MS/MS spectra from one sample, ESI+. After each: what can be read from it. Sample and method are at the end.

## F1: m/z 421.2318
141.089 4 "C6H14NaO2+"; 146.982 63 "C2H5NaO4P+"; 203.044 18 "C6H13NaO4P+"; 221.055 64 "C6H15NaO5P+"; 222.057 4; 241.176 3; 321.144 97 "C12H27NaO6P+"; 322.144 8; 406.311 3; 421.233 100 "precursor"
C18H39NaO7P+; most likely C18H39O7P as [M+Na]+. No structure assigned. Likely class: Organic phosphoric acids and derivatives. Elutes at 376 s.
Ranked candidates for C18H39O7P [M+Na]+: Tri(butoxyethyl)phosphate, CCCCOCCOP(=O)(OCCOCCCC)OCCOCCCC: 17%; other: 83%

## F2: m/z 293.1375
105.067 10; 119.051 36; 123.117 14 "C9H15+"; 147.045 94 "C9H7O2+"; 187.115 11; 191.034 100 "C10H7O4+"; 192.040 14; 202.106 20; 215.110 12; 233.119 11 "C14H17O3+ (C2H4O2 lost)"
C16H21O5+; most likely C16H20O5 as [M+H]+. No structure assigned. Elutes at 281 s.

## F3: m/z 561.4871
95.087 39; 109.102 53 "C8H13+"; 121.103 33; 133.102 43 "C10H13+"; 147.118 38 "C11H15+"; 149.134 41 "C11H17+"; 161.133 46 "C12H17+"; 175.149 34 "C13H19+"; 245.227 100 "C18H29+"; 263.236 45
Ion formula C36H65O4+; adduct and structure open. Elutes at 445 s.

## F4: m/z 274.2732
102.093 3; 106.087 5 "C4H12NO2+"; 107.086 3 "C8H11+"; 123.118 3 "C9H15+"; 131.086 4; 173.131 3; 230.248 5 "C14H32NO+ (C2H4O lost)"; 256.264 19 "C16H34NO+ (H2O lost)"; 257.266 4; 274.274 100 "precursor"
Ion formula C16H36NO2+; adduct and structure open. Elutes at 294 s.
Ranked candidates for C16H32O2 [M+NH4]+: Palmitic acid, CCCCCCCCCCCCCCCC(=O)O: 10%; other: 90%

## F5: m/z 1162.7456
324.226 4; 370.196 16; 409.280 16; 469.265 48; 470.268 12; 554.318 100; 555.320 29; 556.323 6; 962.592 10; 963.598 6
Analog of Trichodermide D (CCC(C)C(NC(=O)C(CCC(N)=O)NC(=O)C(C)(C)NC(C)=O)C(=O)NC(C(=O)NC(C)(C)C(=O)N1CCCC1C(=O)NC(C(=O)NC(CC(C)C)C(=O)NC(C)(C)C(=O)N1CCCC1C(=O)NC(CO)C(C)C)C(C)CC)C(C)C); mass difference +0.9840, +O -HN. (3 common, 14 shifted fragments) Ion C57H100N11O14+, neutral C57H99N11O14. Most simply NH replaced by O (such as amide to acid), position undetermined. Elutes at 368 s.

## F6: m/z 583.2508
157.100 3; 203.072 3; 221.080 9; 245.116 4 "C13H18NaO3+"; 259.136 6; 285.113 3 "C17H17O4+"; 303.119 40 "C15H20NaO5+"; 304.122 8; 539.266 7; 583.251 100 "precursor"
Ion formula C30H40NaO10+; adduct and structure open. Elutes at 315 s.

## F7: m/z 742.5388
109.102 8 "C8H13+"; 149.131 8; 184.075 12; 263.236 7 "C18H31O+"; 265.252 17 "C18H33O+"; 306.281 8 "C20H36NO+"; 308.294 13 "C20H38NO+"; 601.519 100 "C39H69O4+"; 602.523 59; 603.533 23 "C39H71O4+"
Ion formula C41H77NO8P+; adduct and structure open. Elutes at 501 s.

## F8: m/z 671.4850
209.116 17; 335.219 18; 418.268 20 "C19H32N9O2+"; 431.275 52 "C20H33N9O2+•"; 487.339 17; 542.394 53 "C28H48N9O2+"; 583.398 100 "C30H48FN10O+ (C5H12O lost)"; 584.400 35; 653.472 19; 671.488 34 "precursor"
Best formula C35H59FN10O2 as [M+H]+; not identified further. Elutes at 533 s.

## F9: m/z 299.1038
129.068 66; 131.086 78 "C10H11+"; 143.086 66 "C11H11+"; 156.095 43; 159.079 34; 171.117 100 "C13H15+"; 199.112 47 "C14H15O+ (CH5ClO3 lost)"; 207.095 71 "C13H16Cl+ (C2H4O4 lost)"; 217.122 52 "C14H17O2+ (CH3ClO2 lost)"; 235.088 33 "C14H16ClO+ (CH2O2 + H2O lost)"
Ion formula probably C15H20ClO4+. Elutes at 256 s.

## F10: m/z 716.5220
109.102 9 "C8H13+"; 184.074 7 "C5H15NO4P+"; 239.236 12; 262.253 20 "C18H32N+"; 263.253 6; 282.285 8; 306.279 8 "C20H36NO+"; 575.503 100 "C37H67O4+"; 576.506 33; 577.515 15
Ion formula C39H75NO8P+; adduct and structure open. Likely class: Glycerophospholipids. Elutes at 515 s.

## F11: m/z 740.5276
255.169 39; 256.171 11; 340.258 37 "C13H34N5O5+"; 341.261 7; 368.253 100; 369.256 25; 453.306 71; 454.309 13; 510.327 41; 511.332 11
C37H70N7O8+; most likely C37H69N7O8 as [M+H]+. No structure assigned. Elutes at 350 s.

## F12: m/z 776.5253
135.080 2 "C9H11O+"; 184.073 11 "C5H15NO4P+"; 206.130 11; 335.218 3; 461.305 2 "C24H46O6P+"; 463.279 3; 465.298 4 "C23H46O7P+"; 467.302 2; 774.510 6; 776.525 100 "precursor"
Level 3: PC 36:7 | C44H74NO8P | [M+H]+. Only the total of carbons and double bonds is known. Elutes at 367 s.

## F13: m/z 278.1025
132.045 9 "C8H6NO+"; 137.025 9; 148.040 8 "C8H6NO2+"; 151.036 9; 164.035 19 "C8H6NO3+"; 165.019 100 "C8H5O4+"; 166.051 40 "C8H8NO3+"; 178.049 58 "C9H8NO3+"; 222.037 44; 232.095 12
Ion formula C14H16NO5+; adduct and structure open. Elutes at 219 s.

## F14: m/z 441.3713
149.096 8 "C10H13O+"; 149.133 6 "C11H17+"; 177.166 6; 189.164 6 "C14H21+"; 191.181 7 "C14H23+"; 215.178 8; 233.190 12 "C16H25O+"; 287.239 26 "C20H31O+"; 423.362 7 "C30H47O+ (H2O lost)"; 441.372 100 "precursor"
Ion formula C30H49O2+; adduct and structure open. Elutes at 489 s.

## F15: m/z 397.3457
157.102 50 "C12H13+"; 185.133 48 "C14H17+"; 197.133 58 "C15H17+"; 199.148 54 "C15H19+"; 211.148 100 "C16H19+"; 213.165 51 "C16H21+"; 225.165 66 "C17H21+"; 239.178 49; 253.194 39; 379.334 55
Ion formula C28H45O+; adduct and structure open. Likely class: Steroids and steroid derivatives. Elutes at 498 s.

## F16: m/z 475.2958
147.118 2; 251.046 100 "C12H12O4P+"; 252.050 11; 307.109 100 "C16H20O4P+"; 308.112 14; 363.171 63 "C20H28O4P+"; 364.174 14; 419.231 4
C28H44O4P+; most likely C28H43O4P as [M+H]+. No structure assigned. Likely class: Organic phosphoric acids and derivatives. Elutes at 420 s.
Ranked candidates for C28H43O4P [M+H]+: bis(2,4-ditert-butylphenyl) hydrogen phosphate, CC(C)(C)c1ccc(OP(=O)(O)Oc2ccc(C(C)(C)C)cc2C(C)(C)C)c(C(C)(C)C)c1: 30%; bis(2,6-ditert-butylphenyl) hydrogen phosphate, CC(C)(C)c1cccc(C(C)(C)C)c1OP(=O)(O)Oc1c(C(C)(C)C)cccc1C(C)(C)C: 7%; CC(C)(C)CC(C)(C)c1ccc(OP(=O)(O)Oc2ccc(C(C)(C)CC(C)(C)C)cc2)cc1: 4%; bis(3,5-ditert-butylphenyl) hydrogen phosphate, CC(C)(C)c1cc(OP(=O)(O)Oc2cc(C(C)(C)C)cc(C(C)(C)C)c2)cc(C(C)(C)C)c1: 3%; other: 56%

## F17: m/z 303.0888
222.115 25 "C15H14N2+•"; 230.061 38 "C13H11ClN2+•"; 235.087 49 "C15H11N2O+ (CH5ClO lost)"; 244.052 21 "C14H11ClNO+ (C2H5NO lost)"; 249.102 37 "C16H13N2O+ (H3ClO lost)"; 250.112 100 "C16H14N2O+•"; 257.085 22 "C15H14ClN2+ (CH2O2 lost)"; 270.055 48 "C15H11ClN2O+•"; 272.048 24 "C15H11ClNO2+ (CH5N lost)"; 285.081 26
Formula only (level 4): C16H15ClN2O2, [M+H]+. Elutes at 200 s.

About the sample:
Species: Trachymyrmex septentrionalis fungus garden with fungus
MS platform: maXis
Study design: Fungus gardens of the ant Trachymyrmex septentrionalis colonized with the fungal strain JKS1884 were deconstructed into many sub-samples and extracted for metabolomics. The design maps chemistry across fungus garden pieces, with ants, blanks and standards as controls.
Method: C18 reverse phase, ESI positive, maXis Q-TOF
Extract: dichloromethane-methanol 2:1
Strain: JKS1884
Material: fungus garden
Data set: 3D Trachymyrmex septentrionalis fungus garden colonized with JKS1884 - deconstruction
